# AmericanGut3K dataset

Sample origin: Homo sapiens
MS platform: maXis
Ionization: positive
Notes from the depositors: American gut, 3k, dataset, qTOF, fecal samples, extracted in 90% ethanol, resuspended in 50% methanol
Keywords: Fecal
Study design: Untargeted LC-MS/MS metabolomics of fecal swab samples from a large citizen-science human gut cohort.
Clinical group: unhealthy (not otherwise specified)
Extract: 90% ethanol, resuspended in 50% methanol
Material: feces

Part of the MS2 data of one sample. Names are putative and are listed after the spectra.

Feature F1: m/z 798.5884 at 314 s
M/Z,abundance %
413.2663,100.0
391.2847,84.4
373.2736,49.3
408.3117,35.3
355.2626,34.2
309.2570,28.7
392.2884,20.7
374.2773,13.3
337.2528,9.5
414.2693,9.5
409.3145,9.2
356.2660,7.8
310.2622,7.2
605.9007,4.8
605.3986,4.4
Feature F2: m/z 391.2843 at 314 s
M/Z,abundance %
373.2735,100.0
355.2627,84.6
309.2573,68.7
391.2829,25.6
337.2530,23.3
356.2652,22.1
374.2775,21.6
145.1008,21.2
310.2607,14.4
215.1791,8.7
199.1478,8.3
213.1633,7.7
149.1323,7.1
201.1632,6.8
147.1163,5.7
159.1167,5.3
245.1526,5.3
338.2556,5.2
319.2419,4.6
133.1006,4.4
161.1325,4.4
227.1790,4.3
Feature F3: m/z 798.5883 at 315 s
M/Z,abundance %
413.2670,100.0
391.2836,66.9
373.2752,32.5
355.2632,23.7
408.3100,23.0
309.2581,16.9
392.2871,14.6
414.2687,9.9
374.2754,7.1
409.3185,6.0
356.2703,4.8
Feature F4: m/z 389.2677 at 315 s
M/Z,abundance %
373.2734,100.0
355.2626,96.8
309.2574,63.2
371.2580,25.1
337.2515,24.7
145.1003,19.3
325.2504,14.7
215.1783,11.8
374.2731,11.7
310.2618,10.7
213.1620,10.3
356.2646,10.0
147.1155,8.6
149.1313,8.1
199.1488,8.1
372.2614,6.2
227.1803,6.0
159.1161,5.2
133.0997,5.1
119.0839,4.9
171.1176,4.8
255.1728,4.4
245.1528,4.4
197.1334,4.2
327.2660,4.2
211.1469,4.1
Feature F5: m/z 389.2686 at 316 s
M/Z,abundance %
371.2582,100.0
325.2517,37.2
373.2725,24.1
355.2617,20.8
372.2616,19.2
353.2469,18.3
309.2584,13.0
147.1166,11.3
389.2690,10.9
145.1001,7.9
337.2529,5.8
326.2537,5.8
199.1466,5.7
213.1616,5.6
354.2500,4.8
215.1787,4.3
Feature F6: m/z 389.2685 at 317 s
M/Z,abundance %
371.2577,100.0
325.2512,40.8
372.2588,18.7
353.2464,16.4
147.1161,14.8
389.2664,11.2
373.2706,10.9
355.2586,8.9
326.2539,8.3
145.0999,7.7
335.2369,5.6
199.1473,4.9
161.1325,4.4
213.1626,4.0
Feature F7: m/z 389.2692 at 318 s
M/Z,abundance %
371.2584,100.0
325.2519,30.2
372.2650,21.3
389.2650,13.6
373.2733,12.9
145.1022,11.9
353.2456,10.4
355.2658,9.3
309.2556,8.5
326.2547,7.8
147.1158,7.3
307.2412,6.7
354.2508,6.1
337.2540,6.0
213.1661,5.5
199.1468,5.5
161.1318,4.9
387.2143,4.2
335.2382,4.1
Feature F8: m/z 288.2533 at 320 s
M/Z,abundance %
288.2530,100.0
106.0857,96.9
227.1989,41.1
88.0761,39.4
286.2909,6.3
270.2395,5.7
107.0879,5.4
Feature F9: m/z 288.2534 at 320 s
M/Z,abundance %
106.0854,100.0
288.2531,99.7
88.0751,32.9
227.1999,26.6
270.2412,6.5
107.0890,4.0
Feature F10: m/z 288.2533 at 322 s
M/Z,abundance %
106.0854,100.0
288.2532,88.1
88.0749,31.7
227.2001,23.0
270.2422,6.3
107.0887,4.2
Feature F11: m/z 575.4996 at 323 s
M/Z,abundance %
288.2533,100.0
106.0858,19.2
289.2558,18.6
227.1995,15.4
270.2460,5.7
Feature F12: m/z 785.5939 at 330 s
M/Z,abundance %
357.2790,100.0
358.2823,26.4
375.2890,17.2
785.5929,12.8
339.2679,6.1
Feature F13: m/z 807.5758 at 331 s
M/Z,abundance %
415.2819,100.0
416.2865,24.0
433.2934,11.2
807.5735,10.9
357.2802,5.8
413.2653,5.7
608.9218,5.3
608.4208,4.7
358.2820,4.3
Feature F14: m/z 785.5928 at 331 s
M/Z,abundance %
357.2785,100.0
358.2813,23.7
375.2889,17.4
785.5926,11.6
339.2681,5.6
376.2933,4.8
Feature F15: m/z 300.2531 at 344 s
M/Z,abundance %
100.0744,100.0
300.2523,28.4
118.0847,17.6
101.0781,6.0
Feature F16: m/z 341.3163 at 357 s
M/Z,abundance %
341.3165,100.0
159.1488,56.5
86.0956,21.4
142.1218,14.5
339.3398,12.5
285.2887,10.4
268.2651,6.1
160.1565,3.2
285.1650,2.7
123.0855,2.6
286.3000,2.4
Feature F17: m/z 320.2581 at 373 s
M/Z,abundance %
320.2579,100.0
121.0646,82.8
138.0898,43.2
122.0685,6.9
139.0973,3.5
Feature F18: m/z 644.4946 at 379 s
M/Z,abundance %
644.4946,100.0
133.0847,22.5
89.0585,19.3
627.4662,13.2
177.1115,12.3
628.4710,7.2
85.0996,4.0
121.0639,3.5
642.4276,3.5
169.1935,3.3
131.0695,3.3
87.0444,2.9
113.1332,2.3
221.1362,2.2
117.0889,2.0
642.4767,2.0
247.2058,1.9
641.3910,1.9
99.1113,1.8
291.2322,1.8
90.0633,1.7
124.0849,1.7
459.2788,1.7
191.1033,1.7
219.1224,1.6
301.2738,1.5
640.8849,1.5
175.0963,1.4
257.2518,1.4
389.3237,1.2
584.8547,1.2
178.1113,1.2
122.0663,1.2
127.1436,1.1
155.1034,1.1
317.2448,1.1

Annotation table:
F1 (798.5884): Ion formula C48H80NO8+; adduct and structure open. Another ion of the same compound would help confirm this. (p = 0.93).
Peak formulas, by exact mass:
- 413.2663 C26H37O4+
- 408.3117 C24H42NO4+
- 391.2847 C24H39O4+
- 373.2736 C24H37O3+
- 355.2626 C24H35O2+
- 337.2528 C24H33O+
- 309.2570 C23H33+
F2 (391.2843): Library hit: 12-Ketolithocholic acid; C24H38O4; [M+H]+; CC(CCC(=O)O)C1CCC2C3CCC4CC(O)CCC4(C)C3CC(=O)C12C. A positional isomer or stereoisomer could give the same spectrum. (Lipids and lipid-like molecules / Steroids and steroid derivatives) Possibly an in-source product of F1.
Peak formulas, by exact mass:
- 391.2829 precursor
- 373.2735 C24H37O3+ (H2O lost)
- 355.2627 C24H35O2+ (2 H2O lost)
- 337.2530 C24H33O+ (3 H2O lost)
- 319.2419 C24H31+ (H8O4 lost)
- 309.2573 C23H33+ (CH6O4 lost)
- 245.1526 C16H21O2+
- 227.1790 C17H23+
- 215.1791 C16H23+
- 213.1633 C16H21+
- 201.1632 C15H21+
- 199.1478 C15H19+
- 161.1325 C12H17+
- 149.1323 C11H17+
- 145.1008 C11H13+
F3 (798.5883): Ion formula C48H80NO8+; adduct and structure open. Another ion of the same compound would help confirm this.
Peak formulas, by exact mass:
- 413.2670 C26H37O4+
- 408.3100 C24H42NO4+
- 391.2836 C24H39O4+
- 373.2752 C27H35N+•
- 355.2632 C24H35O2+
- 309.2581 C23H33+
F4 (389.2677): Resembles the [M+H]+ spectrum of methyl (3alpha)-3-hydroxy-12-oxocholan-24-oate (COC(=O)CCC(C)C1CCC2C3CCC4CC(O)CCC4(C)C3CC(=O)C12C, m/z 405.2999); the precursor differs by -CH4. That gives C24H36O4 ([M+H]+). The link is tentative.
Peak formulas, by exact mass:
- 371.2580 C24H35O3+ (H2O lost)
- 327.2660 C23H35O+ (CH2O3 lost)
- 309.2574 C23H33+ (CH4O4 lost)
- 255.1728 C18H23O+
- 245.1528 C16H21O2+
- 215.1783 C16H23+
- 213.1620 C16H21+
- 211.1469 C16H19+
- 159.1161 C12H15+
- 149.1313 C11H17+
- 147.1155 C11H15+
- 145.1003 C11H13+
F5 (389.2686): Ion formula C24H37O4+; adduct and structure open. Class: Steroids and steroid derivatives. (p = 1.00).
Peak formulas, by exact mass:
- 389.2690 precursor
- 371.2582 C24H35O3+ (H2O lost)
- 353.2469 C24H33O2+ (2 H2O lost)
- 325.2517 C23H33O+ (CH2O2 + H2O lost)
- 309.2584 C23H33+ (CH4O4 lost)
- 215.1787 C16H23+
- 199.1466 C15H19+
- 147.1166 C11H15+
- 145.1001 C11H13+
F6 (389.2685): Ion formula C24H37O4+; adduct and structure open. Class: Steroids and steroid derivatives.
Peak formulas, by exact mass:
- 389.2664 precursor
- 371.2577 C24H35O3+ (H2O lost)
- 353.2464 C24H33O2+ (2 H2O lost)
- 335.2369 C24H31O+ (3 H2O lost)
- 325.2512 C23H33O+ (CH2O2 + H2O lost)
- 213.1626 C16H21+
- 199.1473 C15H19+
- 161.1325 C12H17+
- 147.1161 C11H15+
- 145.0999 C11H13+
F7 (389.2692): Ion formula C24H37O4+; adduct and structure open. Class: Steroids and steroid derivatives.
Peak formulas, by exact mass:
- 389.2650 precursor
- 372.2650 C24H36O3+•
- 371.2584 C24H35O3+ (H2O lost)
- 353.2456 C24H33O2+ (2 H2O lost)
- 325.2519 C23H33O+ (CH2O2 + H2O lost)
- 309.2556 C23H33+ (CH4O4 lost)
- 307.2412 C23H31+ (CH6O4 lost)
- 199.1468 C15H19+
- 161.1318 C12H17+
- 147.1158 C11H15+
F8 (288.2533): Lauryl diethanolamide, CCCCCCCCCCCC(=O)N(CCO)CCO or a close isomer (C16H33NO3, [M+H]+). Class: Fatty Acyls. (p = 0.96).
Peak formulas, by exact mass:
- 288.2530 precursor
- 227.1989 C14H27O2+ (C2H7NO lost)
- 106.0857 C4H12NO2+
- 88.0761 C4H10NO+
Possible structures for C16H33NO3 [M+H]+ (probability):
- Lauryl diethanolamide, CCCCCCCCCCCC(=O)N(CCO)CCO 15%
- something else 85%
F9 (288.2534): Ion formula C16H34NO3+; adduct and structure open. Class: Fatty Acyls.
Peak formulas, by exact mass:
- 288.2531 precursor
- 270.2412 C16H32NO2+ (H2O lost)
- 227.1999 C14H27O2+ (C2H7NO lost)
- 106.0854 C4H12NO2+
- 88.0751 C4H10NO+
F10 (288.2533): Ion formula C16H34NO3+; adduct and structure open. Class: Fatty Acyls.
Peak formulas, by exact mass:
- 288.2532 precursor
- 270.2422 C16H32NO2+ (H2O lost)
- 227.2001 C14H27O2+ (C2H7NO lost)
- 106.0854 C4H12NO2+
- 88.0749 C4H10NO+
F11 (575.4996): Ion formula C32H67N2O6+; adduct and structure open. Class: Fatty Acyls.
Peak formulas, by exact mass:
- 288.2533 C16H34NO3+
- 227.1995 C14H27O2+
- 106.0858 C4H12NO2+
F12 (785.5939): Ion formula C48H81O8+; adduct and structure open. Class: Steroids and steroid derivatives.
Peak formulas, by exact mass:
- 785.5929 precursor
- 375.2890 C24H39O3+
- 357.2790 C24H37O2+
- 339.2679 C24H35O+
F13 (807.5758): Ion formula C48H80NaO8+; adduct and structure open. Class: Steroids and steroid derivatives. (p = 1.00)
F14 (785.5928): Ion formula C48H81O8+; adduct and structure open. Class: Steroids and steroid derivatives. (p = 1.00).
Peak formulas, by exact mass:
- 785.5926 precursor
- 375.2889 C24H39O3+
- 357.2785 C24H37O2+
- 339.2681 C24H35O+
F15 (300.2531): Ion formula C17H34NO3+; adduct and structure open.
Peak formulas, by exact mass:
- 300.2523 precursor
- 100.0744 C5H10NO+
F16 (341.3163): C20H41N2O2+; most likely C20H40N2O2 as [M+H]+. No structure assigned.
Peak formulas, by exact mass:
- 341.3165 precursor
- 285.2887 C17H37N2O+ (C3H4O lost)
- 159.1488 C8H19N2O+
- 142.1218 C8H16NO+
- 86.0956 C5H12N+
Possible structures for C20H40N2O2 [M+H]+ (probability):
- CCCCCCCCCCCC(=O)NCCCCCNC(=O)CC (in silico) 13%
- something else 87%
F17 (320.2581): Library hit: CCCCCCCCCCCC(=O)NCCc1ccc(O)cc1; C20H33NO2; [M+H]+. Branching and double-bond position are not determined by this spectrum.
Peak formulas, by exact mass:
- 320.2579 precursor
- 121.0646 C8H9O+
F18 (644.4946): C32H70NO11+; most likely C32H66O11 as [M+NH4]+. No structure assigned. Class: Organooxygen compounds.
Peak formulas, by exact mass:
- 644.4946 precursor
- 627.4662 C32H67O11+ (NH3 lost)
- 459.2788 C20H43O11+
- 317.2448 C21H33O2+
- 301.2738 C18H37O3+
- 291.2322 C19H31O2+
- 247.2058 C17H27O+
- 219.1224 C10H19O5+
- 177.1115 C8H17O4+
- 175.0963 C8H15O4+
- 133.0847 C6H13O3+
- 131.0695 C6H11O3+
- 121.0639 C8H9O+
- 89.0585 C4H9O2+
- 87.0444 C4H7O2+
Possible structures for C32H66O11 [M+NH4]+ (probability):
- CCCCCCCCCCCCOCCOCCOCCOCCOCCOCCOCCOCCOCCOCCO 51%
- something else 49%
